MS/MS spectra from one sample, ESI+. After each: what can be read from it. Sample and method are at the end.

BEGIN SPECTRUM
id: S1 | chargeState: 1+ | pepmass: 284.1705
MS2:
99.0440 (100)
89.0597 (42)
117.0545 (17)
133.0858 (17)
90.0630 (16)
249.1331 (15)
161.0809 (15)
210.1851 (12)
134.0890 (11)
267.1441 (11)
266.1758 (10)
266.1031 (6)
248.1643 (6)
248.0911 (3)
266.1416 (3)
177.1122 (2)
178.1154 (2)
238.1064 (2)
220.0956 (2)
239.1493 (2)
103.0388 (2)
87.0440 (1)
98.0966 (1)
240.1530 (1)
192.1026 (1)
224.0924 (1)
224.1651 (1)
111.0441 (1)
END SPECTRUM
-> Ion C11H26NO7+, likely [M+NH4]+ of C11H22O7; structure open. It comes off at 177 s.
Assigned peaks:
267.1441: C11H23O7+
249.1331: C11H21O6+
133.0858: C6H13O3+
117.0545: C5H9O3+
99.0440: C5H7O2+
89.0597: C4H9O2+

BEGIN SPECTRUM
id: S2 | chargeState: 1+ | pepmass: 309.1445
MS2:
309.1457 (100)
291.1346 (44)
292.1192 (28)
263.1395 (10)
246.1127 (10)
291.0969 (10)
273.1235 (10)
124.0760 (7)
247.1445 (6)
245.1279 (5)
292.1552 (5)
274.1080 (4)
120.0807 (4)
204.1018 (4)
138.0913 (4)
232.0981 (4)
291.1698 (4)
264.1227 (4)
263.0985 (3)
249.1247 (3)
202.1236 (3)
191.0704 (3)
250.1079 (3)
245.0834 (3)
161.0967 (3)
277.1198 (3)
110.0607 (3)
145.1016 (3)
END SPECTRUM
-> Composition C15H21N2O5+; not identified further. It comes off at 178 s.
Assigned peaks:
309.1457: C15H21N2O5+ precursor
291.1346: C15H19N2O4+
274.1080: C15H16NO4+
273.1235: C15H17N2O3+
264.1227: C14H18NO4+
263.1395: C14H19N2O3+
250.1079: C13H16NO4+
247.1445: C14H19N2O2+
246.1127: C14H16NO3+
245.1279: C14H17N2O2+
204.1018: C12H14NO2+
191.0704: C11H11O3+
161.0967: C11H13O+
145.1016: C11H13+
138.0913: C8H12NO+
124.0760: C7H10NO+
120.0807: C8H10N+
110.0607: C6H8NO+

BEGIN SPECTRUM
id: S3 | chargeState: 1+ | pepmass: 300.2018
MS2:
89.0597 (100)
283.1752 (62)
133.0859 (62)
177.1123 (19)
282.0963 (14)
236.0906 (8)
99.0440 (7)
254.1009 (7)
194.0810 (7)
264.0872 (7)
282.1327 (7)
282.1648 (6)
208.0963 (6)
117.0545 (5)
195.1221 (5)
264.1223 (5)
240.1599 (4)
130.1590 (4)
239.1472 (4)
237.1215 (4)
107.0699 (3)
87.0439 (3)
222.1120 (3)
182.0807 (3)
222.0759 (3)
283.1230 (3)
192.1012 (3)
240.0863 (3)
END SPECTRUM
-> C12H26O7, seen as [M+NH4]+; assigned to Hexaethylene glycol, OCCOCCOCCOCCOCCOCCO. Likely class: Organooxygen compounds. It comes off at 181 s.
Possible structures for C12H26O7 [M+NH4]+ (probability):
Hexaethylene glycol, OCCOCCOCCOCCOCCOCCO 92%
not listed 8%
Assigned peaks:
283.1752: C12H27O7+
195.1221: C8H19O5+ (piece *OCCOCCOCCOCCO)
133.0859: C6H13O3+ (piece *CCOCCOCCO)
117.0545: C5H9O3+
99.0440: C5H7O2+
89.0597: C4H9O2+ (piece *CCOCCO)

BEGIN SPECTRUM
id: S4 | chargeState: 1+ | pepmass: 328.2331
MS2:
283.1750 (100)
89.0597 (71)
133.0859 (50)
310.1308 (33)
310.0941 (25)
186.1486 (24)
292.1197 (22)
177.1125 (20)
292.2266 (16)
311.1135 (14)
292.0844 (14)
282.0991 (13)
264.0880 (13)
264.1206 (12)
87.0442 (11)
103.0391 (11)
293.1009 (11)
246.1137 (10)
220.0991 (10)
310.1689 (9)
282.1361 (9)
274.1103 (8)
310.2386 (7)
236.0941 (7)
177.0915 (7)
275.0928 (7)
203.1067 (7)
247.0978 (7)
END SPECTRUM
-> Ion C14H34NO7+, likely [M+NH4]+ of C14H30O7; structure open. Likely class: Organooxygen compounds. It comes off at 182 s.
Assigned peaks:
283.1750: C12H27O7+
177.1125: C8H17O4+
177.0915: C11H13O2+
133.0859: C6H13O3+
103.0391: C4H7O3+
89.0597: C4H9O2+
87.0442: C4H7O2+

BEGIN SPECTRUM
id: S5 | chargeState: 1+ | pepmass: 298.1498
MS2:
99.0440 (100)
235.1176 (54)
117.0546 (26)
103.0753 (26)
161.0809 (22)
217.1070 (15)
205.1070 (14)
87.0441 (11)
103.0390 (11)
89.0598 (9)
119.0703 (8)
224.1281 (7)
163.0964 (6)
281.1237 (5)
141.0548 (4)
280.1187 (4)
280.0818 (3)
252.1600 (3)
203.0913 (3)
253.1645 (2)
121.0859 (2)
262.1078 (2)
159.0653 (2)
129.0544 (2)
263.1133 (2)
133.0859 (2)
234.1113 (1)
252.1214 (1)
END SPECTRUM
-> Ion C11H24NO8+, likely [M+NH4]+ of C11H20O8; structure open. Likely class: Carboxylic acids and derivatives. It comes off at 182 s.
Assigned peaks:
281.1237: C11H21O8+
235.1176: C10H19O6+
217.1070: C10H17O5+
205.1070: C9H17O5+
163.0964: C7H15O4+
161.0809: C7H13O4+
119.0703: C5H11O3+
117.0546: C5H9O3+
103.0753: C5H11O2+
103.0390: C4H7O3+
99.0440: C5H7O2+
89.0598: C4H9O2+
87.0441: C4H7O2+

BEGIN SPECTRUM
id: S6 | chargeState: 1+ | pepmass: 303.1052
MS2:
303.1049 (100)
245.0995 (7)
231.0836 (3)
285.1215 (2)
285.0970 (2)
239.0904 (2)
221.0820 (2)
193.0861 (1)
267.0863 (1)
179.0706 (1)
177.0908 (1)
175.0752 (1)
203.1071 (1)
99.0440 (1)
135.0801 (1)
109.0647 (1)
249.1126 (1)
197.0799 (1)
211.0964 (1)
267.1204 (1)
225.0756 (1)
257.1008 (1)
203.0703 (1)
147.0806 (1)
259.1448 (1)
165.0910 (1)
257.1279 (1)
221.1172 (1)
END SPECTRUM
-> Ion C11H20NaO8+, likely [M+Na]+ of C11H20O8; structure open. Likely class: Carboxylic acids and derivatives. This ion alone may not settle the call. It comes off at 182 s.
Assigned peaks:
303.1049: C11H20NaO8+ precursor
245.0995: C9H18NaO6+
231.0836: C8H16NaO6+
225.0756: C11H13O5+
211.0964: C11H15O4+
197.0799: C10H13O4+
179.0706: C10H11O3+
165.0910: C10H13O2+
147.0806: C10H11O+
135.0801: C9H11O+
109.0647: C7H9O+
99.0440: C5H7O2+

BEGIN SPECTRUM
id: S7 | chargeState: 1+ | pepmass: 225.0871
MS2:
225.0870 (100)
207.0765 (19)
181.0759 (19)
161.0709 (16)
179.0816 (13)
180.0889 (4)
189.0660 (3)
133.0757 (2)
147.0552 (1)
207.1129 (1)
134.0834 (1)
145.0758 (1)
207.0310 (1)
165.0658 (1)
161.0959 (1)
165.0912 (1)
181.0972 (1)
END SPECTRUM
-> Ion C10H13N2O4+, likely [M+H]+ of C10H12N2O4; structure open. It comes off at 185 s.
Assigned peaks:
225.0870: C10H13N2O4+ precursor
207.0765: C10H11N2O3+
189.0660: C10H9N2O2+
180.0889: C9H12N2O2+•
179.0816: C9H11N2O2+
161.0709: C9H9N2O+
147.0552: C8H7N2O+
133.0757: C8H9N2+

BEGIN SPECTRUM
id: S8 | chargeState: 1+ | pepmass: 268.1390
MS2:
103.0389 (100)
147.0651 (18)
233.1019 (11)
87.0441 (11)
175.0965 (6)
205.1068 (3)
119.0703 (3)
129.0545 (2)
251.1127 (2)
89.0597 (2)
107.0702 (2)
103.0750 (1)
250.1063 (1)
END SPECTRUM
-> Ion C10H22NO7+, likely [M+NH4]+ of C10H18O7; structure open. Likely class: Carboxylic acids and derivatives. It comes off at 186 s.
Assigned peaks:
233.1019: C10H17O6+
175.0965: C8H15O4+
147.0651: C6H11O4+
103.0389: C4H7O3+
87.0441: C4H7O2+

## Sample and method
Source given for the study: environmental samples
MS platform: Q Exactive
Preparation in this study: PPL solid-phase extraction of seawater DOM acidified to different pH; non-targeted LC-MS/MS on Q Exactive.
Material: seawater dissolved organic matter
Extract: PPL solid-phase extraction at pH 5
Setting: coastal pier, seawater
Treatment: sample pH 5 before extraction
Data set: Non-targted LC-MS/MS of SIO Pier DOM samples pH-opti
